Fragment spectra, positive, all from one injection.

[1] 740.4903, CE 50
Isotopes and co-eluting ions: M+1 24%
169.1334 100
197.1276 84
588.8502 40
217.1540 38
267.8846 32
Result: No annotation. Retention time: 2.7 min.

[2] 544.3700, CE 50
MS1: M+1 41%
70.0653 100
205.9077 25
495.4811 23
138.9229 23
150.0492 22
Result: Unknown. Retention time: 2.8 min.

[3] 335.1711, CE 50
152.1075 100 C9H14NO+ (C7H9N3O3 lost)
96.0443 53 C5H6NO+
110.0715 49 C5H8N3+
176.0822 39 C9H10N3O+ (C7H13NO3 lost)
124.1122 20 C8H14N+
335.1688 20 C16H23N4O4+ precursor
148.0863 18 C8H10N3+ (C8H13NO4 lost)
156.0763 16 C6H10N3O2+ (C10H13NO2 lost)
72.8974 15
125.9923 13
Result: The ion is C16H23N4O4+. Likely class: Carboxylic acids and derivatives. (p = 0.99). Retention time: 4.1 min.

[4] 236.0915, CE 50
144.0805 100 C10H10N+ (C2H4O4 lost)
103.0541 81 C8H7+ (C4H7NO4 lost)
121.0648 28 C8H9O+ (C4H5NO3 lost)
79.0543 27 C6H7+ (C6H7NO4 lost)
107.0491 23 C7H7O+ (C5H7NO3 lost)
131.0494 22 C9H7O+ (C3H7NO3 lost)
120.0809 15 C8H10N+ (C4H4O4 lost)
190.0870 11 C11H12NO2+ (CH2O2 lost)
91.0549 9 C7H7+ (C5H7NO4 lost)
118.0830 6
Result: Ion C12H14NO4+, likely [M+H]+ of C12H13NO4; structure open. (p = 0.87). Retention time: 4.7 min.
Structure candidates for C12H13NO4 [M+H]+, most likely first: CC(=NC(Cc1ccccc1)C(=O)O)C(=O)O (in silico) (9%) | 2-(2-carboxyethylideneamino)-3-phenylpropanoic acid, O=C(O)CC=NC(Cc1ccccc1)C(=O)O (4%) | 2-(2-oxopropanoylamino)-3-phenylpropanoic acid, CC(=O)C(=O)NC(Cc1ccccc1)C(=O)O (3%) | something else (84%)

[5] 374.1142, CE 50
84.0806 100 C5H10N+
129.1022 43 C6H13N2O+
85.0839 28
86.0965 18 C5H12N+
70.0650 15 C4H8N+
130.1055 14
106.0343 6
197.1630 6
Result: Ion C13H25KN3O5S+, likely [M+K]+ of C13H25N3O5S; structure open. Likely class: Polypeptides. This ion alone may not settle the call. (p = 0.92). Retention time: 7.8 min.

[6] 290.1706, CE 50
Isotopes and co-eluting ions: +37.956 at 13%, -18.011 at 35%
74.0599 100 C3H8NO+
145.0974 74 C6H13N2O2+ (C6H11NO3 lost)
72.0805 46 C4H10N+
56.0496 39 C3H6N+
101.0714 34 C4H9N2O+ (C8H15NO4 lost)
86.0967 29 C5H12N+
265.0906 20
63.9683 18
Result: Ion C12H24N3O5+, likely [M+H]+ of C12H23N3O5; structure open. Likely class: Carboxylic acids and derivatives. (p = 0.98). Retention time: 7.8 min.
Structure candidates for C12H23N3O5 [M+H]+, most likely first: Thr-Ala-Val, CC(NC(=O)C(N)C(C)O)C(=O)NC(C(=O)O)C(C)C (45%) | Ala-Thr-Val, CC(N)C(=O)NC(C(=O)NC(C(=O)O)C(C)C)C(C)O (6%) | Thr-Val-Ala, CC(NC(=O)C(NC(=O)C(N)C(C)O)C(C)C)C(=O)O (4%) | something else (45%)

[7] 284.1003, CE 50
84.0807 100 C5H10N+
70.0653 65 C4H8N+
110.0712 54 C5H8N3+ (C5H11KO4 lost)
79.0388 40 C2H7O3+
Result: The ion is C10H19KN3O4+. This ion alone may not settle the call. (p = 0.91). Retention time: 7.9 min.

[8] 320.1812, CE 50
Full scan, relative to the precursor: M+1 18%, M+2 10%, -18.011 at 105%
86.0964 100 C5H12N+
173.1291 54 C8H17N2O2+ (C5H9NO4 lost)
60.0445 39 C2H6NO+
272.8242 29
84.9704 25
113.0298 25
Result: Ion C13H26N3O6+, likely [M+H]+ of C13H25N3O6; structure open. (p = 0.96). Retention time: 7.9 min.
Structure candidates for C13H25N3O6 [M+H]+, most likely first: Ser-Leu-Thr, CC(C)CC(NC(=O)C(N)CO)C(=O)NC(C(=O)O)C(C)O (12%) | Ser-Ile-Thr, CCC(C)C(NC(=O)C(N)CO)C(=O)NC(C(=O)O)C(C)O (4%) | something else (84%)

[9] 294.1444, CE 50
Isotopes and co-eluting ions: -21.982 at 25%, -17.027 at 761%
120.0806 100 C8H10N+ (C6H10N2O4 lost)
84.0445 28 C4H6NO+
130.0499 21 C5H8NO3+ (C9H12N2O lost)
147.0766 17 C5H11N2O3+ (C9H9NO lost)
103.0545 7 C8H7+ (C6H13N3O4 lost)
200.7849 7
125.9275 6
222.7899 6
285.0276 5
Result: Ion C14H20N3O4+, likely [M+H]+ of C14H19N3O4; structure open. Likely class: Carboxylic acids and derivatives. (p = 0.99). Retention time: 8.0 min.
Structure candidates for C14H19N3O4 [M+H]+, most likely first: Phe-Gln, NC(=O)CCC(NC(=O)C(N)Cc1ccccc1)C(=O)O (35%) | something else (65%)

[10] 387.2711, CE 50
70.0650 100 C4H8N+
86.0964 43 C5H12N+
72.0807 34 C4H10N+
175.1195 32 C6H15N4O2+
Result: Ion C17H35N6O4+, likely [M+H]+ of C17H34N6O4; structure open. (p = 0.99). Retention time: 8.0 min.

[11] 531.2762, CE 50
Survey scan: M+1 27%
86.0599 100 C4H8NO+
143.0816 35 C6H11N2O2+
86.0964 24 C5H12N+
171.0762 24 C7H11N2O3+
343.1616 18 C14H23N4O6+ (C8H16N2O3 lost)
74.0601 16 C3H8NO+
272.1249 15 C13H20O6+•
191.1024 14 C7H15N2O4+
230.1131 14 C9H16N3O4+
70.0648 14 C4H8N+
Result: Ion C22H39N6O9+, likely [M+H]+ of C22H38N6O9; structure open. Likely class: Carboxylic acids and derivatives. (p = 0.93). Retention time: 8.2 min.

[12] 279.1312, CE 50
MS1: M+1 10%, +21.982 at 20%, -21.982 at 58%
166.0470 100 C6H9NNaO3+ (C6H11NO lost)
70.0650 44 C4H8N+
279.1326 40 C12H20N2NaO4+ precursor
120.0805 34 C8H10N+ (C4H10NNaO4 lost)
111.1252 20
180.0638 18 C7H11NNaO3+ (C5H9NO lost)
138.8543 15
Result: The ion is C12H20N2NaO4+. This ion alone may not settle the call. (p = 0.98). Retention time: 8.2 min.

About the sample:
Source: Escherichia coli
Acquired on: Thermo Orbitrap Exploris 240
Time: 0 h
Material: culture supernatant
Dose: 4x MIC
Strain: clinical isolate
Study: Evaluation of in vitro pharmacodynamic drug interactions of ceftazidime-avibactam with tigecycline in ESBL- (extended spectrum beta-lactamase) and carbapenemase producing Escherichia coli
